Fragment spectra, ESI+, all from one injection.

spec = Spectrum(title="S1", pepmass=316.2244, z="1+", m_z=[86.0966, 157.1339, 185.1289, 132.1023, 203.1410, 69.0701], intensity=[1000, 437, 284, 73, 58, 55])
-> Ion C15H30N3O4+, likely [M+H]+ of C15H29N3O4; structure open. Retention 4.1 min.
Possible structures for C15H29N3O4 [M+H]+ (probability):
- Ala-Ile-Ile, CCC(C)C(NC(=O)C(NC(=O)C(C)N)C(C)CC)C(=O)O 0.08
- Ala-Ile-Leu, CCC(C)C(NC(=O)C(C)N)C(=O)NC(CC(C)C)C(=O)O 0.06
- Ala-Leu-Ile, CCC(C)C(NC(=O)C(CC(C)C)NC(=O)C(C)N)C(=O)O 0.05
- Ala-Leu-Leu, CC(C)CC(NC(=O)C(CC(C)C)NC(=O)C(C)N)C(=O)O 0.03
- not listed 0.78
Peak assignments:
- 185.1289: C9H17N2O2+ loss of C6H13NO2
- 157.1339: C8H17N2O+ loss of C7H13NO3
- 132.1023: C6H14NO2+ loss of C9H16N2O2
- 86.0966: C5H12N+
- 69.0701: C5H9+

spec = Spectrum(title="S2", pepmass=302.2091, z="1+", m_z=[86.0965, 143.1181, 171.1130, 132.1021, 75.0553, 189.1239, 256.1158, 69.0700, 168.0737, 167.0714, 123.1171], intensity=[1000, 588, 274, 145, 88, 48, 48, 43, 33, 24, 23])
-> Ion C14H28N3O4+, likely [M+H]+ of C14H27N3O4; structure open. Retention 4.1 min.
Possible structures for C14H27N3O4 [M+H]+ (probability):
- Gly-Ile-Ile, CCC(C)C(NC(=O)C(NC(=O)CN)C(C)CC)C(=O)O 0.17
- Gly-Leu-Ile, CCC(C)C(NC(=O)C(CC(C)C)NC(=O)CN)C(=O)O 0.05
- Gly-Ile-Leu, CCC(C)C(NC(=O)CN)C(=O)NC(CC(C)C)C(=O)O 0.04
- not listed 0.74
Peak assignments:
- 189.1239: C8H17N2O3+ loss of C6H11NO
- 171.1130: C8H15N2O2+ loss of C6H13NO2
- 143.1181: C7H15N2O+ loss of C7H13NO3
- 132.1021: C6H14NO2+ loss of C8H14N2O2
- 86.0965: C5H12N+
- 75.0553: C2H7N2O+
- 69.0700: C5H9+

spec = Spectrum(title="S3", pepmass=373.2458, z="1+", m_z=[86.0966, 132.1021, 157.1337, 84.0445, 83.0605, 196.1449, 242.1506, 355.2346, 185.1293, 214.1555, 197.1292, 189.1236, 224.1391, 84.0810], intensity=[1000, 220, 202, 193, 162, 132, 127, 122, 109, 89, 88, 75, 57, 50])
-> Ion C17H33N4O5+, likely [M+H]+ of C17H32N4O5; structure open. Retention 4.1 min.
Peak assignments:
- 355.2346: C17H31N4O4+ loss of H2O
- 242.1506: C11H20N3O3+ loss of C6H13NO2
- 224.1391: C11H18N3O2+ loss of C6H15NO3
- 214.1555: C10H20N3O2+ loss of C7H13NO3
- 197.1292: C10H17N2O2+ loss of C7H16N2O3
- 196.1449: C10H18N3O+ loss of C7H15NO4
- 189.1236: C8H17N2O3+ loss of C9H16N2O2
- 185.1293: C9H17N2O2+ loss of C8H16N2O3
- 157.1337: C8H17N2O+
- 132.1021: C6H14NO2+
- 86.0966: C5H12N+
- 84.0810: C5H10N+
- 84.0445: C4H6NO+
- 83.0605: C4H7N2+

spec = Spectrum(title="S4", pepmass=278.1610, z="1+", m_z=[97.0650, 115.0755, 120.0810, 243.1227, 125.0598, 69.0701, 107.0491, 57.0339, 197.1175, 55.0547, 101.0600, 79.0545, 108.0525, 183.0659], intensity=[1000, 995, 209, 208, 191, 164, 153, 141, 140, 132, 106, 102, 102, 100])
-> Ion formula C12H24NO6+; adduct and structure open. Retention 4.2 min.
Peak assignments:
- 243.1227: C12H19O5+ loss of H2O + NH3
- 197.1175: C11H17O3+ loss of CH7NO3
- 183.0659: C9H11O4+ loss of C3H13NO2
- 125.0598: C7H9O2+ loss of C5H15NO4
- 115.0755: C6H11O2+ loss of C6H13NO4
- 107.0491: C7H7O+ loss of C5H17NO5
- 101.0600: C5H9O2+ loss of C7H15NO4
- 97.0650: C6H9O+ loss of C6H15NO5
- 79.0545: C6H7+ loss of C6H17NO6
- 69.0701: C5H9+
- 57.0339: C3H5O+
- 55.0547: C4H7+

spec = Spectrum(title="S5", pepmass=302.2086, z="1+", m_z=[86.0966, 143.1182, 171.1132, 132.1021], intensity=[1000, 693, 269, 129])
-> Ion C14H28N3O4+, likely [M+H]+ of C14H27N3O4; structure open. Retention 4.2 min.
Possible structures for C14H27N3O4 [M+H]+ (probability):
- Gly-Ile-Ile, CCC(C)C(NC(=O)C(NC(=O)CN)C(C)CC)C(=O)O 0.17
- Gly-Leu-Ile, CCC(C)C(NC(=O)C(CC(C)C)NC(=O)CN)C(=O)O 0.05
- Gly-Ile-Leu, CCC(C)C(NC(=O)CN)C(=O)NC(CC(C)C)C(=O)O 0.04
- not listed 0.74
Peak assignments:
- 171.1132: C8H15N2O2+ loss of C6H13NO2
- 143.1182: C7H15N2O+ loss of C7H13NO3
- 132.1021: C6H14NO2+ loss of C8H14N2O2
- 86.0966: C5H12N+

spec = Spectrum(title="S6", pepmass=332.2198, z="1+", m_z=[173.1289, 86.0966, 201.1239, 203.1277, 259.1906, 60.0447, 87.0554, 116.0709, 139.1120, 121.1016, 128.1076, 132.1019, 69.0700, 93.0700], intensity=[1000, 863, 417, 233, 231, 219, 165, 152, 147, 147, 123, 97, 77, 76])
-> Ion C15H30N3O5+, likely [M+H]+ of C15H29N3O5; structure open. Retention 4.2 min.
Peak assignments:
- 259.1906: C14H27O4+ loss of CH3N3O
- 203.1277: C10H19O4+ loss of C5H11N3O
- 201.1239: C9H17N2O3+ loss of C6H13NO2
- 173.1289: C8H17N2O2+ loss of C7H13NO3
- 139.1120: C9H15O+ loss of C6H15N3O4
- 132.1019: C6H14NO2+
- 128.1076: C7H14NO+
- 121.1016: C9H13+
- 116.0709: C5H10NO2+
- 93.0700: C7H9+
- 87.0554: C3H7N2O+
- 86.0966: C5H12N+
- 69.0700: C5H9+
- 60.0447: C2H6NO+

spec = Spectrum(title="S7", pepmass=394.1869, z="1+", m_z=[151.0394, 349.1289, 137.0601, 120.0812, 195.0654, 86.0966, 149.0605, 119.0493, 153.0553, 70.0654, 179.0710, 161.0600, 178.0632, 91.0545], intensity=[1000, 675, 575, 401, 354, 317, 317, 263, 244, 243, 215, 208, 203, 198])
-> Ion formula C20H28NO7+; adduct and structure open. Retention 4.3 min.
Peak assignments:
- 349.1289: C18H21O7+ loss of C2H7N
- 195.0654: C10H11O4+ loss of C10H17NO3
- 179.0710: C10H11O3+
- 178.0632: C10H10O3+•
- 161.0600: C10H9O2+
- 153.0553: C8H9O3+
- 151.0394: C8H7O3+
- 149.0605: C9H9O2+
- 137.0601: C8H9O2+
- 119.0493: C8H7O+
- 91.0545: C7H7+

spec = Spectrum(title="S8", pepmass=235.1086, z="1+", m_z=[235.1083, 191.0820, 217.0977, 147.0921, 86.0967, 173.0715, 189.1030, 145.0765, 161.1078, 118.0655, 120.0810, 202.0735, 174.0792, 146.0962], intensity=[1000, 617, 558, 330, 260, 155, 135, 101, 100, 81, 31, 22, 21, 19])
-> Ion formula C12H15N2O3+; adduct and structure open. Retention 4.3 min.
Peak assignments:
- 235.1083: C12H15N2O3+ (precursor)
- 217.0977: C12H13N2O2+ loss of H2O
- 191.0820: C10H11N2O2+ loss of C2H4O
- 189.1030: C11H13N2O+ loss of CH2O2
- 173.0715: C10H9N2O+ loss of C2H6O2
- 161.1078: C10H13N2+ loss of C2H2O3
- 147.0921: C9H11N2+ loss of C3H4O3
- 145.0765: C9H9N2+ loss of C3H6O3
- 120.0810: C8H10N+ loss of C4H5NO3
- 118.0655: C8H8N+ loss of C4H7NO3

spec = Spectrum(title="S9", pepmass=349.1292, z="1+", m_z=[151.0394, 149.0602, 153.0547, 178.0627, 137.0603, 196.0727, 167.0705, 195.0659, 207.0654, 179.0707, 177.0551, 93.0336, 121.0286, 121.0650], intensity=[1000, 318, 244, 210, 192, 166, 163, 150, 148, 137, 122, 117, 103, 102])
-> Ion formula C18H21O7+; adduct and structure open. Retention 4.3 min.
Peak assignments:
- 207.0654: C11H11O4+ loss of C7H10O3
- 196.0727: C10H12O4+•
- 195.0659: C10H11O4+ loss of C8H10O3
- 179.0707: C10H11O3+ loss of C8H10O4
- 178.0627: C10H10O3+•
- 177.0551: C10H9O3+ loss of C8H12O4
- 167.0705: C9H11O3+ loss of C9H10O4
- 153.0547: C8H9O3+ loss of C10H12O4
- 151.0394: C8H7O3+ loss of C10H14O4
- 149.0602: C9H9O2+
- 137.0603: C8H9O2+
- 121.0650: C8H9O+
- 121.0286: C7H5O2+
- 93.0336: C6H5O+

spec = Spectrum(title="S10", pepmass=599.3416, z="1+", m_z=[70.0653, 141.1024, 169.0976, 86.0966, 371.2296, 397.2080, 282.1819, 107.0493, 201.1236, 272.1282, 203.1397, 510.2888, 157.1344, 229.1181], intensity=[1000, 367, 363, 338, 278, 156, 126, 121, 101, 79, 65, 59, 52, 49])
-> Ion C27H47N6O9+, likely [M+H]+ of C27H46N6O9; structure open. Likely class: Polypeptides. Retention 4.3 min.
Peak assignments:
- 397.2080: C18H29N4O6+
- 282.1819: C14H24N3O3+
- 272.1282: C16H18NO3+
- 229.1181: C10H17N2O4+
- 203.1397: C9H19N2O3+
- 201.1236: C9H17N2O3+
- 169.0976: C8H13N2O2+
- 157.1344: C8H17N2O+
- 141.1024: C7H13N2O+
- 107.0493: C7H7O+
- 86.0966: C5H12N+
- 70.0653: C4H8N+

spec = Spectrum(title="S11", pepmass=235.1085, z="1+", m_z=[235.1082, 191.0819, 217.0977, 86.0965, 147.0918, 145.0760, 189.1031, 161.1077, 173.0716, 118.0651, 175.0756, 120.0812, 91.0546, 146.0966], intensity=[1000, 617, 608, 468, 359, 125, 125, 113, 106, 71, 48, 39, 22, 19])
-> Ion formula C12H15N2O3+; adduct and structure open. Retention 4.3 min.
Peak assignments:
- 235.1082: C12H15N2O3+ (precursor)
- 217.0977: C12H13N2O2+ loss of H2O
- 191.0819: C10H11N2O2+ loss of C2H4O
- 189.1031: C11H13N2O+ loss of CH2O2
- 175.0756: C11H11O2+ loss of CH4N2O
- 173.0716: C10H9N2O+ loss of C2H6O2
- 161.1077: C10H13N2+ loss of C2H2O3
- 147.0918: C9H11N2+ loss of C3H4O3
- 145.0760: C9H9N2+ loss of C3H6O3
- 120.0812: C8H10N+ loss of C4H5NO3
- 118.0651: C8H8N+ loss of C4H7NO3

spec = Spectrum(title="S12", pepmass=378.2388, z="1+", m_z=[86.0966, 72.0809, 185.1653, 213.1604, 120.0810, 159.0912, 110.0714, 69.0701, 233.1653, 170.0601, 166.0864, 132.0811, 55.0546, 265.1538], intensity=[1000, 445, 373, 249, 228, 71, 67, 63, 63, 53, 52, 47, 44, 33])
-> Ion C20H32N3O4+, likely [M+H]+ of C20H31N3O4; structure open. Likely class: Polypeptides. Retention 4.4 min.
Possible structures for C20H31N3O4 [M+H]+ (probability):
- Ile-Val-Phe, CCC(C)C(N)C(=O)NC(C(=O)NC(Cc1ccccc1)C(=O)O)C(C)C 0.44
- Leu-Val-Phe, CC(C)CC(N)C(=O)NC(C(=O)NC(Cc1ccccc1)C(=O)O)C(C)C 0.04
- Val-Ile-Phe, CCC(C)C(NC(=O)C(N)C(C)C)C(=O)NC(Cc1ccccc1)C(=O)O 0.03
- not listed 0.49
Peak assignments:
- 233.1653: C14H21N2O+ loss of C6H11NO3
- 213.1604: C11H21N2O2+ loss of C9H11NO2
- 185.1653: C10H21N2O+ loss of C10H11NO3
- 170.0601: C11H8NO+
- 166.0864: C9H12NO2+
- 159.0912: C10H11N2+
- 132.0811: C9H10N+
- 120.0810: C8H10N+
- 110.0714: C5H8N3+
- 86.0966: C5H12N+
- 72.0809: C4H10N+
- 69.0701: C5H9+
- 55.0546: C4H7+

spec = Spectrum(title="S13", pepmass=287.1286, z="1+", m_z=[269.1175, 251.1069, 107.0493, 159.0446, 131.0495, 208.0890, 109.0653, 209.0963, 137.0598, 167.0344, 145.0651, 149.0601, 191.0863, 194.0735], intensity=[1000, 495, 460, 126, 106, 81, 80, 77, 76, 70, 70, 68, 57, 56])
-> Ion formula C17H19O4+; adduct and structure open. Retention 4.4 min.
Peak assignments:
- 269.1175: C17H17O3+ loss of H2O
- 251.1069: C17H15O2+ loss of 2 H2O
- 209.0963: C15H13O+ loss of C2H6O3
- 191.0863: C15H11+ loss of C2H8O4
- 167.0344: C8H7O4+ loss of C9H12
- 159.0446: C10H7O2+ loss of C7H12O2
- 149.0601: C9H9O2+ loss of C8H10O2
- 145.0651: C10H9O+ loss of C7H10O3
- 137.0598: C8H9O2+ loss of C9H10O2
- 131.0495: C9H7O+ loss of C8H12O3
- 109.0653: C7H9O+ loss of C10H10O3
- 107.0493: C7H7O+ loss of C10H12O3

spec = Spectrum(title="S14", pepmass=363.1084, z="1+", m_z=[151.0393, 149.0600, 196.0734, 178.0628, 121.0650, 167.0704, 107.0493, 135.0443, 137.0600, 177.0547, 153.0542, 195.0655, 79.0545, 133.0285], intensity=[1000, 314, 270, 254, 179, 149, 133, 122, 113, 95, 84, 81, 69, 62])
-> Ion formula C18H19O8+; adduct and structure open. Retention 4.4 min.
Peak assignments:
- 196.0734: C10H12O4+•
- 195.0655: C10H11O4+ loss of C8H8O4
- 178.0628: C10H10O3+•
- 177.0547: C10H9O3+ loss of C8H10O5
- 167.0704: C9H11O3+ loss of C9H8O5
- 153.0542: C8H9O3+
- 151.0393: C8H7O3+
- 149.0600: C9H9O2+
- 137.0600: C8H9O2+
- 135.0443: C8H7O2+
- 133.0285: C8H5O2+
- 121.0650: C8H9O+
- 107.0493: C7H7O+
- 79.0545: C6H7+

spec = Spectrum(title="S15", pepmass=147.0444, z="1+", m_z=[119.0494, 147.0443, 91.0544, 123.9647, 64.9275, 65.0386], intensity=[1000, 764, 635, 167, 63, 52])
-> Ion formula C9H7O2+; adduct and structure open. Retention 4.4 min.
Peak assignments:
- 147.0443: C9H7O2+ (precursor)
- 119.0494: C8H7O+ loss of CO
- 91.0544: C7H7+ loss of C2O2
- 65.0386: C5H5+ loss of C4H2O2

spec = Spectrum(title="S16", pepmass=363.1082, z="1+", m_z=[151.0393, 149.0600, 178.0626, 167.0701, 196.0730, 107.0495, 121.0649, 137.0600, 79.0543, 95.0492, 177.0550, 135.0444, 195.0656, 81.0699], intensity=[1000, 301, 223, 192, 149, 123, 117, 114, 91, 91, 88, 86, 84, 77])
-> Ion C18H19O8+, likely [M+H]+ of C18H18O8; structure open. Retention 4.5 min.
Possible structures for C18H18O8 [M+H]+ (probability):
- COc1cc(C(=O)C(CO)Oc2ccc(C(=O)O)cc2OC)ccc1O (in silico) 0.18
- not listed 0.82
Peak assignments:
- 196.0730: C10H12O4+•
- 195.0656: C10H11O4+ loss of C8H8O4
- 178.0626: C10H10O3+•
- 177.0550: C10H9O3+ loss of C8H10O5
- 167.0701: C9H11O3+ loss of C9H8O5
- 151.0393: C8H7O3+
- 149.0600: C9H9O2+
- 137.0600: C8H9O2+
- 135.0444: C8H7O2+
- 121.0649: C8H9O+
- 107.0495: C7H7O+
- 95.0492: C6H7O+
- 81.0699: C6H9+
- 79.0543: C6H7+

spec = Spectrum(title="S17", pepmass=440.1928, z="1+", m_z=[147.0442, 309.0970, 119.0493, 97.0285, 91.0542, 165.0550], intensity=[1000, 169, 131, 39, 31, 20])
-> Ion formula probably C21H30NO9+. Retention 4.5 min.
Possible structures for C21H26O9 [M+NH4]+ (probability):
- O=C(C=Cc1ccc(O)cc1)OC1C(OC2CC=CCC2O)OC(CO)C(O)C1O 0.10
- not listed 0.90
Peak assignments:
- 309.0970: C15H17O7+ loss of C6H13NO2
- 147.0442: C9H7O2+
- 119.0493: C8H7O+

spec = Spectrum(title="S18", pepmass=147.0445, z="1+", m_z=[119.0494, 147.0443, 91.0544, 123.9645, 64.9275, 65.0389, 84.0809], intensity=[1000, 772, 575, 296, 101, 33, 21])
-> Ion formula C9H7O2+; adduct and structure open. Retention 4.5 min.
Peak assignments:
- 147.0443: C9H7O2+ (precursor)
- 119.0494: C8H7O+ loss of CO
- 91.0544: C7H7+ loss of C2O2

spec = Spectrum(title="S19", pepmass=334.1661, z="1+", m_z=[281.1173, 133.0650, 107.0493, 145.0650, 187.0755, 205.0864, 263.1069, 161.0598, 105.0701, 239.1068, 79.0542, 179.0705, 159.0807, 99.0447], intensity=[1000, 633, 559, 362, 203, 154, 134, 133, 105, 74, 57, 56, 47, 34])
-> Ion C18H24NO5+, likely [M+NH4]+ of C18H20O5; structure open. Retention 4.5 min.
Peak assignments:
- 281.1173: C18H17O3+ loss of 2 H2O + NH3
- 263.1069: C18H15O2+ loss of H9NO3
- 239.1068: C16H15O2+ loss of C2H9NO3
- 205.0864: C12H13O3+ loss of C6H11NO2
- 187.0755: C12H11O2+ loss of C6H13NO3
- 179.0705: C10H11O3+ loss of C8H13NO2
- 161.0598: C10H9O2+ loss of C8H15NO3
- 159.0807: C11H11O+ loss of C7H13NO4
- 145.0650: C10H9O+ loss of C8H15NO4
- 133.0650: C9H9O+
- 107.0493: C7H7O+
- 105.0701: C8H9+
- 79.0542: C6H7+

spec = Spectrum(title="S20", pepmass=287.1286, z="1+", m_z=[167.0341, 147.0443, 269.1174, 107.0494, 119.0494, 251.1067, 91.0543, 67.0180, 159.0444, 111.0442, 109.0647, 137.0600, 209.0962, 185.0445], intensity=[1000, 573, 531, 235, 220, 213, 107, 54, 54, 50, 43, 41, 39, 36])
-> Ion formula C17H19O4+; adduct and structure open. Retention 4.5 min.
Peak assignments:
- 269.1174: C17H17O3+ loss of H2O
- 251.1067: C17H15O2+ loss of 2 H2O
- 167.0341: C8H7O4+ loss of C9H12
- 159.0444: C10H7O2+ loss of C7H12O2
- 147.0443: C9H7O2+ loss of C8H12O2
- 137.0600: C8H9O2+ loss of C9H10O2
- 119.0494: C8H7O+ loss of C9H12O3
- 111.0442: C6H7O2+ loss of C11H12O2
- 109.0647: C7H9O+ loss of C10H10O3
- 107.0494: C7H7O+ loss of C10H12O3
- 91.0543: C7H7+ loss of C10H12O4
- 67.0180: C4H3O+

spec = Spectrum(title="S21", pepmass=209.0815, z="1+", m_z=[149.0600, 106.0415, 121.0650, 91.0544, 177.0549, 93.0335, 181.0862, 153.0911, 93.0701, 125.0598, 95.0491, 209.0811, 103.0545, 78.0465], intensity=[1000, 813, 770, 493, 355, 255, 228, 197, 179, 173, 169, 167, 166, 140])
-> Ion formula C11H13O4+; adduct and structure open. Retention 4.5 min.
Peak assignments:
- 209.0811: C11H13O4+ (precursor)
- 181.0862: C10H13O3+ loss of CO
- 177.0549: C10H9O3+ loss of CH4O
- 153.0911: C9H13O2+ loss of C2O2
- 149.0600: C9H9O2+ loss of C2H4O2
- 125.0598: C7H9O2+ loss of C4H4O2
- 121.0650: C8H9O+ loss of C3H4O3
- 106.0415: C7H6O+•
- 103.0545: C8H7+ loss of C3H6O4
- 95.0491: C6H7O+ loss of C5H6O3
- 93.0701: C7H9+ loss of C4H4O4
- 93.0335: C6H5O+ loss of C5H8O3
- 91.0544: C7H7+ loss of C4H6O4
- 78.0465: C6H6+•

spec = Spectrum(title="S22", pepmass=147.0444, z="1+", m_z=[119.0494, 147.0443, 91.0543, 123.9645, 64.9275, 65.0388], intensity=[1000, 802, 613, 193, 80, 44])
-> Ion formula C9H7O2+; adduct and structure open. May be an in-source fragment. Retention 4.6 min.
Peak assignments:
- 147.0443: C9H7O2+ (precursor)
- 119.0494: C8H7O+ loss of CO
- 91.0543: C7H7+ loss of C2O2
- 65.0388: C5H5+ loss of C4H2O2

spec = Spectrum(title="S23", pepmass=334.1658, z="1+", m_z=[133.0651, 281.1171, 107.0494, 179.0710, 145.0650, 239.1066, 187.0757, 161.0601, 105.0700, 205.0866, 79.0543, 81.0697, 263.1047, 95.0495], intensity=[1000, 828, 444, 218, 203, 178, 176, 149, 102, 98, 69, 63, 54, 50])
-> Ion C18H24NO5+, likely [M+NH4]+ of C18H20O5; structure open. Retention 4.6 min.
Peak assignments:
- 281.1171: C18H17O3+ loss of 2 H2O + NH3
- 239.1066: C16H15O2+ loss of C2H9NO3
- 205.0866: C12H13O3+ loss of C6H11NO2
- 187.0757: C12H11O2+ loss of C6H13NO3
- 179.0710: C10H11O3+ loss of C8H13NO2
- 161.0601: C10H9O2+ loss of C8H15NO3
- 145.0650: C10H9O+ loss of C8H15NO4
- 133.0651: C9H9O+
- 107.0494: C7H7O+
- 105.0700: C8H9+
- 95.0495: C6H7O+
- 81.0697: C6H9+
- 79.0543: C6H7+

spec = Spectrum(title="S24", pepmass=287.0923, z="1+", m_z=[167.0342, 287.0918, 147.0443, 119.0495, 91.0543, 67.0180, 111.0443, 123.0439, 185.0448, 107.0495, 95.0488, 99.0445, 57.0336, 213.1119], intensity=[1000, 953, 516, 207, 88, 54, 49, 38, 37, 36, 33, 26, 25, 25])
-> Neutral formula C16H14O5 ([M+H]+); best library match Sakuranetin, SMILES COc1cc(O)c2c(c1)OC(c1ccc(O)cc1)CC2=O. (Phenylpropanoids and polyketides > Flavonoids). Retention 4.6 min.
Peak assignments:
- 287.0918: C16H15O5+ (precursor)
- 167.0342: C8H7O4+ loss of C8H8O
- 147.0443: C9H7O2+ loss of C7H8O3
- 123.0439: C7H7O2+ loss of C9H8O3
- 119.0495: C8H7O+ loss of C8H8O4
- 111.0443: C6H7O2+ loss of C10H8O3
- 107.0495: C7H7O+ loss of C9H8O4
- 95.0488: C6H7O+ loss of C10H8O4
- 91.0543: C7H7+ benzyl/tropylium
- 67.0180: C4H3O+

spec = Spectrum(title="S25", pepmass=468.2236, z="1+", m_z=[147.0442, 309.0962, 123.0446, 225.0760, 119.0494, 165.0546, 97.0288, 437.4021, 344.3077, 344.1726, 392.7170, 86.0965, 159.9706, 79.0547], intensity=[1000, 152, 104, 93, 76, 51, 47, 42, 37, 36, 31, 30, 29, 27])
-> Ion C23H34NO9+, likely [M+NH4]+ of C23H30O9; structure open. Retention 4.6 min.
Peak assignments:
- 309.0962: C15H17O7+ loss of C8H17NO2
- 225.0760: C11H13O5+
- 165.0546: C9H9O3+
- 147.0442: C9H7O2+
- 123.0446: C7H7O2+
- 119.0494: C8H7O+
- 97.0288: C5H5O2+

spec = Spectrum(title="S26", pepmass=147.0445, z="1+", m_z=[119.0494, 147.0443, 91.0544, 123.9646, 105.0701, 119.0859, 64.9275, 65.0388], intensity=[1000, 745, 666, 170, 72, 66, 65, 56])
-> Ion formula C9H7O2+; adduct and structure open. May be an in-source fragment. Retention 4.6 min.
Peak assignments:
- 147.0443: C9H7O2+ (precursor)
- 119.0494: C8H7O+ loss of CO
- 91.0544: C7H7+ loss of C2O2
- 65.0388: C5H5+ loss of C4H2O2

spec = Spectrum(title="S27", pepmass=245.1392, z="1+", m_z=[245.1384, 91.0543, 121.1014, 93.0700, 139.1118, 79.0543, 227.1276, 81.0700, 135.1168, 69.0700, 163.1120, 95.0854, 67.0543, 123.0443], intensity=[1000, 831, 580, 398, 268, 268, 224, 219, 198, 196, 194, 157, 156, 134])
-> Ion C12H21O5+, likely [M+H]+ of C12H20O5; structure open. Retention 4.7 min.
Possible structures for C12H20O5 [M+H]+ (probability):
- Pandangolide 1a, CC1CCCCCC(O)C(=O)C(O)CC(=O)O1 0.09
- 6-[5-(carboxymethyl)oxolan-2-yl]hexanoic acid, O=C(O)CCCCCC1CCC(CC(=O)O)O1 0.05
- O=C(O)CCCCCCCC1OC(=O)CC1O 0.03
- not listed 0.83
Peak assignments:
- 245.1384: C12H21O5+ (precursor)
- 227.1276: C12H19O4+ loss of H2O
- 163.1120: C11H15O+ loss of CH6O4
- 139.1118: C9H15O+ loss of C3H6O4
- 135.1168: C10H15+ loss of C2H6O5
- 123.0443: C7H7O2+ loss of C5H14O3
- 121.1014: C9H13+ loss of C3H8O5
- 95.0854: C7H11+ loss of C5H10O5
- 93.0700: C7H9+ loss of C5H12O5
- 91.0543: C7H7+ loss of C5H14O5
- 81.0700: C6H9+ loss of C6H12O5
- 79.0543: C6H7+ loss of C6H14O5
- 69.0700: C5H9+ loss of C7H12O5
- 67.0543: C5H7+ loss of C7H14O5

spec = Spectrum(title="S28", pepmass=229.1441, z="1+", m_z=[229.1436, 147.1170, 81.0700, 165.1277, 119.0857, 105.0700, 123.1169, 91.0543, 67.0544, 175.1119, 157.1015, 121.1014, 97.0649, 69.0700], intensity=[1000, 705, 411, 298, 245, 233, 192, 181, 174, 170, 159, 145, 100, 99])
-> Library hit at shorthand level: FA 12:2;O2 | C12H20O4 | [M+H]+. The places of the oxygens and of any double bond are not determined. Belongs to fatty acid. Retention 4.7 min.
Peak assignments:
- 229.1436: C12H21O4+ (precursor)
- 175.1119: C12H15O+ loss of 3 H2O
- 165.1277: C11H17O+ loss of CH2O2 + H2O
- 157.1015: C12H13+ loss of H8O4
- 147.1170: C11H15+ loss of CH6O4
- 123.1169: C9H15+ loss of C3H6O4
- 121.1014: C9H13+ loss of C3H8O4
- 119.0857: C9H11+ loss of C3H10O4
- 105.0700: C8H9+ loss of C4H12O4
- 97.0649: C6H9O+ loss of C6H12O3
- 91.0543: C7H7+ loss of C5H14O4
- 81.0700: C6H9+ loss of C6H12O4
- 69.0700: C5H9+ loss of C7H12O4
- 67.0544: C5H7+ loss of C7H14O4

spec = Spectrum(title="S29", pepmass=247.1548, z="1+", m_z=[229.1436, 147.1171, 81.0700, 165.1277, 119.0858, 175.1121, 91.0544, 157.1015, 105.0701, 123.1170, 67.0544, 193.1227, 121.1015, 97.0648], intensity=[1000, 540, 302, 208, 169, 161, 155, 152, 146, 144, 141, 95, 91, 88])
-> Ion C12H23O5+, likely [M+H]+ of C12H22O5; structure open. Retention 4.7 min.
Possible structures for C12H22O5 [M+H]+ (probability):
- 3-hydroxydodecanedioic acid, O=C(O)CCCCCCCCC(O)CC(=O)O 0.43
- 6-hydroxydodecanedioic acid, O=C(O)CCCCCC(O)CCCCC(=O)O 0.08
- 5-hydroxydodecanedioic acid, O=C(O)CCCCCCC(O)CCCC(=O)O 0.05
- not listed 0.44
Peak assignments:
- 229.1436: C12H21O4+ loss of H2O
- 193.1227: C12H17O2+ loss of 3 H2O
- 175.1121: C12H15O+ loss of H8O4
- 165.1277: C11H17O+ loss of CH6O4
- 157.1015: C12H13+ loss of H10O5
- 147.1171: C11H15+ loss of CH8O5
- 123.1170: C9H15+ loss of C3H8O5
- 121.1015: C9H13+ loss of C3H10O5
- 119.0858: C9H11+ loss of C3H12O5
- 105.0701: C8H9+ loss of C4H14O5
- 97.0648: C6H9O+ loss of C6H14O4
- 91.0544: C7H7+ loss of C5H16O5
- 81.0700: C6H9+ loss of C6H14O5
- 67.0544: C5H7+ loss of C7H16O5

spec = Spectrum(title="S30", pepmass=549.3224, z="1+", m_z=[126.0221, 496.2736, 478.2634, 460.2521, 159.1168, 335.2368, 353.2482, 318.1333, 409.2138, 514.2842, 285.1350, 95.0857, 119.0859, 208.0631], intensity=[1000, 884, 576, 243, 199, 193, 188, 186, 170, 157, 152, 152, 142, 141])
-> Ion C26H49N2O8S+, likely [M+NH4]+ of C26H45NO8S; structure open. Likely class: Steroids and steroid derivatives. Retention 4.7 min.
Possible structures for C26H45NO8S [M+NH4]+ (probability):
- CC(CCC(=O)NCCS(=O)(=O)O)C1CCC2(O)C3C(O)CC4CC(O)CC(O)C4(C)C3CCC12C 0.07
- CC(CCC(=O)NCCS(=O)(=O)O)C1CCC2C3C(O)CC4C(O)C(O)CCC4(C)C3CC(O)C12C 0.04
- not listed 0.89
Peak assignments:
- 514.2842: C26H44NO7S+ loss of H2O + NH3
- 496.2736: C26H42NO6S+ loss of 2 H2O + NH3
- 478.2634: C26H40NO5S+ loss of H9NO3
- 460.2521: C26H38NO4S+ loss of H11NO4
- 285.1350: C14H21O6+
- 159.1168: C12H15+
- 126.0221: C2H8NO3S+
- 119.0859: C9H11+
- 95.0857: C7H11+

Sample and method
Organism: Mus musculus
Mass spectrometer: Q Exactive
Study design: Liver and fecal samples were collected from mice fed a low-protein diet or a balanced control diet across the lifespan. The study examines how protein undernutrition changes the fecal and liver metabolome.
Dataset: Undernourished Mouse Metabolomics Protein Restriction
